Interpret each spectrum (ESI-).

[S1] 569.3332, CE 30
59.0140;3.12 [C2H3O2-] 67.9163;5.23 71.0137;1.74 [C3H3O2-] 89.0242;1.78 [C3H5O3-] 101.0241;2.71 [C4H5O3-] 120.0122;1.07 407.2802;7.84 [C24H39O5-] 448.1879;2.35 551.3225;1.85 [C30H47O9- (loss of H2O)] 569.3331;100.00 [precursor]
What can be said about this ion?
Ion formula C30H49O10-; adduct and structure open. (p = 0.93). It comes off at 9.9 min.

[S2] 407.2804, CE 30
251.2002;0.50 325.2530;0.84 [C23H33O- (loss of CH6O4)] 341.2480;0.52 [C23H33O2- (loss of CH6O3)] 343.2639;2.70 [C23H35O2- (loss of CH2O2 + H2O)] 345.2776;0.50 361.2753;2.25 [C23H37O3- (loss of CH2O2)] 363.2910;1.54 [C23H39O3- (loss of CO2)] 371.2585;0.71 [C24H35O3- (loss of 2 H2O)] 381.3008;0.57 407.2798;100.00 [precursor]
What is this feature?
Ion formula C24H39O5-; adduct and structure open. (p = 1.00). It comes off at 10.1 min.

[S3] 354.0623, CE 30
80.8821;3.97 84.0091;36.30 [C3H2NO2-] 137.9124;3.52 201.0706;4.01 [C16H9-] 269.0459;100.00 [C15H9O5- (loss of C3H3NO2)] 269.0734;6.94
Which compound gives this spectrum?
Best formula C18H13NO7 as [M-H]-; not identified further. It comes off at 10.7 min.

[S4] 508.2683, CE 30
67.9072;13.11 78.9590;53.56 [O3P-] 96.9694;4.73 [H2O4P-] 101.1096;1.97 152.9957;18.47 [C3H6O5P-] 171.0063;22.80 [C3H8O6P-] 188.8879;1.90 387.6842;1.92 434.2305;3.94 [C20H37NO7P- (loss of C3H6O2)] 508.2676;100.00 [precursor]
What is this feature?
Likely formula C23H44NO9P ([M-H]-, ion C23H43NO9P-). (p = 0.90). It comes off at 9.9 min.

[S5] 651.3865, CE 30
59.0138;1.08 74.0247;30.27 [C2H4NO2-] 100.0405;6.56 [C4H6NO2-] 112.0404;1.26 [C5H6NO2-] 142.0512;0.97 202.0727;2.08 [C8H12NO5-] 651.3860;100.00 [precursor]
What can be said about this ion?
Likely formula C34H56N2O10 ([M-H]-, ion C34H55N2O10-). (p = 0.98). It comes off at 10.0 min.
Possible structures for C34H56N2O10 [M-H]- (probability): CC(=O)NC1C(OC2CC3CC(O)CCC3(C)C3CCC4(C)C(C(C)CCC(=O)NCC(=O)O)CCC4C23)OC(CO)C(O)C1O, p=0.22; CC(=O)NC1C(OC2CCC3(C)C(C2)CC(O)C2C3CCC3(C)C(C(C)CCC(=O)NCC(=O)O)CCC23)OC(CO)C(O)C1O, p=0.19; CC(=O)NC1C(OC2CCC3(C)C(CCC4C3CC(O)C3(C)C(C(C)CCC(=O)NCC(=O)O)CCC43)C2)OC(CO)C(O)C1O, p=0.10; none of these, p=0.49

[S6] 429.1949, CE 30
67.9175;6.35 71.0139;1.04 75.0085;0.91 95.0752;0.86 96.9600;38.53 [HO4S-] 134.9539;0.91 342.0622;0.87 369.1750;1.84 [C19H29O5S- (loss of C2H4O2)] 399.1851;3.04 [C20H31O6S- (loss of CH2O)] 429.1955;100.00 [precursor]
Annotation?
Likely formula C21H34O7S ([M-H]-, ion C21H33O7S-). (p = 0.91). It comes off at 10.3 min.
Possible structures for C21H34O7S [M-H]- (probability): CC12CCC(OS(=O)(=O)O)CC1CCC1C2CCC2(C)C1CCC2(O)C(=O)CO, p=0.27; ptilosteroid C, C=CC1CC(O)C2C3CCC4C(O)C(O)C(OS(=O)(=O)O)CC4(C)C3CCC12C, p=0.07; Ptilosteroid B, C=CC1C(O)CC2C3CCC4C(O)C(O)C(OS(=O)(=O)O)CC4(C)C3CCC12C, p=0.04; none of these, p=0.62

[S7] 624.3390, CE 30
67.9569;3.53 71.0139;3.12 [C3H3O2-] 74.0247;35.62 [C2H4NO2-] 75.0087;6.38 [C2H3O3-] 85.0295;5.89 [C4H5O2-] 113.0243;10.77 [C5H5O3-] 175.0243;3.26 [C6H7O6-] 448.3069;22.88 [C26H42NO5-] 449.3099;2.93 624.3386;100.00 [precursor]
What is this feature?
Likely formula C32H51NO11 ([M-H]-, ion C32H50NO11-). (p = 0.98). It comes off at 10.4 min.
Possible structures for C32H51NO11 [M-H]- (probability): Glycochenodeoxycholic acid 3-glucuronide, CC(CCC(=O)NCC(=O)O)C1CCC2C3C(O)CC4CC(OC5OC(C(=O)O)C(O)C(O)C5O)CCC4(C)C3CCC12C, p=0.18; CC(CCC(=O)NCC(=O)O)C1CCC2C3CCC4CC(OC5OC(C(=O)O)C(O)C(O)C5O)CCC4(C)C3CC(O)C12C (in silico), p=0.04; none of these, p=0.78

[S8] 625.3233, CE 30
59.0137;2.76 [C2H3O2-] 71.0137;1.96 [C3H3O2-] 73.0293;1.91 [C3H5O2-] 85.0293;1.62 [C4H5O2-] 101.0243;2.66 [C4H5O3-] 301.2169;4.88 [C20H29O2-] 317.2123;14.94 [C20H29O3-] 318.2156;1.55 479.2651;6.90 [C26H39O8-] 625.3231;100.00 [precursor]
Which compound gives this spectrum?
Likely formula C32H50O12 ([M-H]-, ion C32H49O12-). Class: Prenol lipids. (p = 0.98). It comes off at 10.1 min.
Possible structures for C32H50O12 [M-H]- (probability): C=C1CC23CCC4C(C)(C(=O)O)CCCC4(C)C2CCC1(OC1OC(CO)C(O)C(O)C1OC1OC(C)C(O)C(O)C1O)C3 (in silico), p=0.12; none of these, p=0.88

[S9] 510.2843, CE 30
59.9979;1.31 67.9069;10.05 78.9590;56.20 [O3P-] 96.9695;3.58 [H2O4P-] 107.9638;1.32 152.9958;21.91 [C3H6O5P-] 171.0064;19.70 [C3H8O6P-] 395.8460;1.49 436.2481;5.61 510.2841;100.00 [precursor]
What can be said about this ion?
Likely formula C23H46NO9P ([M-H]-, ion C23H45NO9P-). (p = 0.96). It comes off at 10.6 min.
Possible structures for C23H46NO9P [M-H]- (probability): CCCCCCCCCCCCCCCCC(=O)NC(COP(=O)(O)OCC(O)CO)C(=O)O (in silico), p=0.12; 1-(2-methoxy-6Z-hexadecenyl)-glycero-3-phosphoserine, CCCCCCCCCC=CCCCC(COCC(O)COP(=O)(O)OCC(N)C(=O)O)OC, p=0.05; none of these, p=0.83

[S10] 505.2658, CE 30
59.0138;3.48 [C2H3O2-] 71.0138;6.40 [C3H3O2-] 75.0088;16.72 [C2H3O3-] 85.0295;15.22 [C4H5O2-] 87.0084;9.25 [C3H3O3-] 99.0085;5.38 [C4H3O3-] 113.0243;20.29 [C5H5O3-] 211.1337;5.07 [C12H19O3-] 329.2334;16.83 [C18H33O5-] 505.2658;100.00 [precursor]
Identity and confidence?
Ion formula C24H41O11-; adduct and structure open. (p = 1.00). It comes off at 9.9 min.

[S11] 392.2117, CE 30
61.9882;1.64 79.9572;3.52 80.9650;1.61 [HO3S-] 106.9809;3.31 [C2H3O3S-] 124.0072;3.30 [C2H6NO3S-] 264.0914;2.07 [C10H18NO5S-] 280.0862;7.87 [C10H18NO6S-] 297.1383;1.08 [C12H25O6S- (loss of C6H9N)] 312.1610;1.62 392.2113;100.00 [precursor]
Which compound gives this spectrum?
Ion formula C18H34NO6S-; adduct and structure open. Class: Fatty Acyls. (p = 0.97). It comes off at 10.5 min.

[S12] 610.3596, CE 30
59.0137;1.91 [C2H3O2-] 74.0247;37.28 [C2H4NO2-] 101.0241;1.19 448.3088;1.06 592.3523;0.79 610.3591;100.00 [precursor]
Best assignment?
Likely formula C32H53NO10 ([M-H]-, ion C32H52NO10-). Class: Steroids and steroid derivatives. (p = 0.98). It comes off at 10.1 min.
Possible structures for C32H53NO10 [M-H]- (probability): CC(CCC(=O)NCC(=O)O)C1CCC2C3CCC4CC(OC5OC(CO)C(O)C(O)C5O)CCC4(C)C3CC(O)C12C, p=0.29; CC(CCC(=O)NCC(=O)O)C1CCC2C3C(O)CC4CC(OC5OC(CO)C(O)C(O)C5O)CCC4(C)C3CCC12C (in silico), p=0.07; none of these, p=0.64

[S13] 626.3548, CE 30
59.0138;2.53 [C2H3O2-] 71.0139;1.31 74.0248;38.16 [C2H4NO2-] 89.0244;1.74 [C3H5O3-] 101.0244;1.22 626.3547;100.00 [precursor]
What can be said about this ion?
Likely formula C32H53NO11 ([M-H]-, ion C32H52NO11-). (p = 0.98). It comes off at 10.5 min.

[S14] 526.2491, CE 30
74.0247;4.02 [C2H4NO2-] 96.9600;66.16 [HO4S-] 350.2065;1.67 428.2821;1.77 446.2898;4.46 [C26H40NO5- (loss of SO3)] 482.2524;2.62 526.2479;100.00 [precursor]
Which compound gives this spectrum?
Likely formula C26H41NO8S ([M-H]-, ion C26H40NO8S-). Class: Steroids and steroid derivatives. (p = 0.98). It comes off at 10.2 min.
Possible structures for C26H41NO8S [M-H]- (probability): CC(CCC(=O)NCC(=O)O)C1CCC2C3C(O)C=C4CC(OS(=O)(=O)O)CCC4(C)C3CCC12C, p=0.24; none of these, p=0.76

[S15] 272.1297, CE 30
69.0466;2.84 145.0295;1.38 [C9H5O2-] 146.0374;2.93 [C9H6O2-•] 158.1077;1.10 159.0453;10.19 [C10H7O2-] 187.0402;3.55 [C11H7O3- (loss of C5H11N)] 195.9074;1.24 229.0879;1.00 230.1188;1.26 [C14H16NO2- (loss of C2H2O)] 272.1294;100.00 [precursor]
Annotation?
Likely formula C16H19NO3 ([M-H]-, ion C16H18NO3-). (p = 0.95). It comes off at 10.4 min.
Possible structures for C16H19NO3 [M-H]- (probability): O=C(C=CC=Cc1ccc(O)c(O)c1)N1CCCCC1, p=0.24; none of these, p=0.76

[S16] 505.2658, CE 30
59.0136;3.71 [C2H3O2-] 71.0136;7.40 [C3H3O2-] 75.0086;9.28 [C2H3O3-] 85.0294;10.10 [C4H5O2-] 87.0085;5.44 [C3H3O3-] 99.0091;3.16 [C4H3O3-] 113.0243;12.51 [C5H5O3-] 329.2345;9.54 411.5004;2.96 505.2660;100.00 [precursor]
What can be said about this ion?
Likely formula C24H42O11 ([M-H]-, ion C24H41O11-). (p = 0.94). It comes off at 10.3 min.

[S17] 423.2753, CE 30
69.0344;1.19 [C4H5O-] 83.0502;0.55 [C5H7O-] 96.9601;0.61 233.1546;0.85 [C15H21O2-] 263.2010;1.63 [C17H27O2-] 299.2383;0.54 [C21H31O-] 359.2587;0.55 [C23H35O3- (loss of CH2O2 + H2O)] 405.2652;1.21 [C24H37O5- (loss of H2O)] 423.2749;100.00 [precursor]
What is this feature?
Ion formula C24H39O6-; adduct and structure open. (p = 1.00). It comes off at 9.9 min.

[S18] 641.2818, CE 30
59.0137;2.64 71.0138;3.58 89.0244;5.49 [C3H5O3-] 99.0087;15.25 [C4H3O3-] 113.0242;5.49 [C5H5O3-] 191.0557;4.18 [C7H11O6-] 303.1966;3.27 465.2501;2.86 597.2914;100.00 [C30H45O12- (loss of CO2)] 598.2950;15.71
Best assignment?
Likely formula C31H46O14 ([M-H]-, ion C31H45O14-). (p = 0.92). It comes off at 10.3 min.

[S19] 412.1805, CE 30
61.9882;0.72 65.0310;0.84 79.9573;2.15 106.9804;1.22 [C2H3O3S-] 124.0076;0.89 133.0778;0.75 262.1117;29.15 [C11H20NO4S-] 326.1428;0.77 412.1793;100.00 [precursor]
Annotation?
Ion formula probably C20H30NO6S-. (p = 0.52). It comes off at 10.0 min.
Possible structures for C20H31NO6S [M-H]- (probability): Cc1c(O)cc2c(c1C)OC(C)(CCCC(C)C(=O)NCCS(=O)(=O)O)CC2 (in silico), p=0.15; none of these, p=0.85

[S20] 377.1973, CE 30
56.9806;2.66 73.0294;48.63 [C3H5O2-] 247.1704;27.37 [C16H23O2-] 259.1700;3.41 [C17H23O2-] 277.1808;11.88 [C17H25O3-] 305.2101;6.22 315.1955;8.11 [C20H27O3- (loss of CH2O3)] 333.1706;3.31 [C19H25O5- (loss of C2H4O)] 333.2079;33.76 [C20H29O4- (loss of CO2)] 377.1957;100.00 [precursor]
What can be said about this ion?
Likely formula C21H30O6 ([M-H]-, ion C21H29O6-). (p = 0.97). It comes off at 10.5 min.

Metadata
Instrument: Thermo Scientific Q Exactive Plus
